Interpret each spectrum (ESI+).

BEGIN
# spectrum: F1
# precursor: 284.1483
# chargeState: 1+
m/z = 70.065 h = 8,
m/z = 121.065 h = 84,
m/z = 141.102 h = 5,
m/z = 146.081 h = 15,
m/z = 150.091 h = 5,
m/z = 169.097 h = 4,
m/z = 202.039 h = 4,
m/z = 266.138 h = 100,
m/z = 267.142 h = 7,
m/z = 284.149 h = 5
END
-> C14H22NO5+; most likely C14H21NO5 as [M+H]+. No structure assigned. RT 31 s.

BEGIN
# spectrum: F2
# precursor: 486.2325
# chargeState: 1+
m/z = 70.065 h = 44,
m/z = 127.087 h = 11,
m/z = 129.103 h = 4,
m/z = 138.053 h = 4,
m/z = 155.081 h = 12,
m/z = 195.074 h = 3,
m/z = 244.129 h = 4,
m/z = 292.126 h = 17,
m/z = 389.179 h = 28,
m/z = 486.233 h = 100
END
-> C22H33N5NaO6+; most likely C22H33N5O6 as [M+Na]+. No structure assigned. Class: Polypeptides. RT 35 s.
Structure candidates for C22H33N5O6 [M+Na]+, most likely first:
- 0.43 NCC(=O)N1CCCC1C(=O)N1CCCC1C(=O)N1CCCC1C(=O)N1CCCC1C(=O)O
- 0.57 not listed

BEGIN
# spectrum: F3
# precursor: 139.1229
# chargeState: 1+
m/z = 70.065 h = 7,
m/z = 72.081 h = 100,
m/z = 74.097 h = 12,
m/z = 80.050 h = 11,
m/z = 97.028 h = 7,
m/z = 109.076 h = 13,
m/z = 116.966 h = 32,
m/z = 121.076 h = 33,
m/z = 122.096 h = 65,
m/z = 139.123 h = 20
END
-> Composition C8H15N2+; not identified further. RT 39 s.

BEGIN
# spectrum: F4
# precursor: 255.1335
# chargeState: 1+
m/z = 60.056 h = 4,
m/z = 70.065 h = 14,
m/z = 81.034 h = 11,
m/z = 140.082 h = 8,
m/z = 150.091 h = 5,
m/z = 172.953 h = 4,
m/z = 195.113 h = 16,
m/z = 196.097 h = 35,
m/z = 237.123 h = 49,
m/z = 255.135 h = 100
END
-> Composition C12H19N2O4+; not identified further. RT 43 s.

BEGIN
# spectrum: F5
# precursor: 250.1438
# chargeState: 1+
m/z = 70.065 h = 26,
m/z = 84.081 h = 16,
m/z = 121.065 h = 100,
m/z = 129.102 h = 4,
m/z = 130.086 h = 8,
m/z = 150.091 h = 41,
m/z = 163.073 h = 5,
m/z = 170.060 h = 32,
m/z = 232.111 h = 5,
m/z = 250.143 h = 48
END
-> Composition C14H20NO3+; not identified further. RT 45 s.

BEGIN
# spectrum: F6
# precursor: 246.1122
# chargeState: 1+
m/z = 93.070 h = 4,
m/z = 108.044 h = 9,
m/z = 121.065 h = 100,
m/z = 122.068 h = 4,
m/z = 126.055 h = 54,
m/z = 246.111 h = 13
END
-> Ion formula probably C14H16NO3+. RT 45 s.

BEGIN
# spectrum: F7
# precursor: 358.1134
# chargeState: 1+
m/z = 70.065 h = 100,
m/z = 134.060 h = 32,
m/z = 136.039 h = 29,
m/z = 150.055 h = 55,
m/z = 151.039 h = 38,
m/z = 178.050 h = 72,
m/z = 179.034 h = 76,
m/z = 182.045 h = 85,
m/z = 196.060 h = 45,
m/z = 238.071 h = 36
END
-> Composition C15H20NO9+; not identified further. Class: Carboxylic acids and derivatives. RT 46 s.

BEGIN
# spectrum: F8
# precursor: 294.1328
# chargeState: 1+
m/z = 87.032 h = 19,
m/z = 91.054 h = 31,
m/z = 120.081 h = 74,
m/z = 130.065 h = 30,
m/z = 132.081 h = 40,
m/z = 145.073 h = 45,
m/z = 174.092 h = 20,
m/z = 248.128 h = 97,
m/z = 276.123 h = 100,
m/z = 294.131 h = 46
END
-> Composition C15H20NO5+; not identified further. RT 46 s.

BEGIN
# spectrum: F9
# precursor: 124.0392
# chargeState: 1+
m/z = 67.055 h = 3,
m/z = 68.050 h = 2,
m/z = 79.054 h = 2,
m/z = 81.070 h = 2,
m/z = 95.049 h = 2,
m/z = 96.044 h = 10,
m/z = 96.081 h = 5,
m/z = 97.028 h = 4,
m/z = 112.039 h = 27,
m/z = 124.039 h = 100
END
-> Composition C6H6NO2+; not identified further. RT 47 s.
Structure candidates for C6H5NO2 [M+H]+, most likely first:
- 0.10 5-hydroxypyridine-2-carbaldehyde, O=Cc1ccc(O)cn1
- 0.04 3-hydroxypyridine-2-carbaldehyde, O=Cc1ncccc1O
- 0.04 4-oxo-1H-pyridine-2-carbaldehyde, O=Cc1cc(=O)cc[nH]1
- 0.04 [1,3]dioxolo[4,5-b]pyridine, c1cnc2c(c1)OCO2
- 0.78 not listed

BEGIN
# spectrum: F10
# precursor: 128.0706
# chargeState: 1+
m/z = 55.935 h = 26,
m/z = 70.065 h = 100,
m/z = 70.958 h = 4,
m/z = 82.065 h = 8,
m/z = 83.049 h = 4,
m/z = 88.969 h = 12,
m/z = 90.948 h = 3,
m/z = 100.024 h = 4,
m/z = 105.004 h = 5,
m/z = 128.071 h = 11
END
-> Composition C6H10NO2+; not identified further. RT 49 s.

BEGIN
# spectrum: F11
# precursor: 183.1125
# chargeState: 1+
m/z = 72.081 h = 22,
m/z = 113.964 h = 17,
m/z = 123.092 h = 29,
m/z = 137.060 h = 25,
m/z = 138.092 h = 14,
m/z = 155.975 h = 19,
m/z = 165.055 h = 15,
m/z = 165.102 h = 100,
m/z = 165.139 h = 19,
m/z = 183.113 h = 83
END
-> C9H15N2O2+; most likely C9H14N2O2 as [M+H]+. No structure assigned. RT 50 s.

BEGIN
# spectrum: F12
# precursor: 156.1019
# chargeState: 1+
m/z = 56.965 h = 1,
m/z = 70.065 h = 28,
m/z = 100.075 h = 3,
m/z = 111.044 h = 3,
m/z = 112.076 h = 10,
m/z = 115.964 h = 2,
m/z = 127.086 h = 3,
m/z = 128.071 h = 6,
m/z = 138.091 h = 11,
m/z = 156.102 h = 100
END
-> Composition C8H14NO2+; not identified further. RT 50 s.

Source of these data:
Organism or sample type: Homo sapiens
Mass spectrometer: Q Exactive
Material: saliva
Time: waking
Extract: 80% methanol
Title: SEED - Saliva Dataset
Tags: saliva, human, SEED
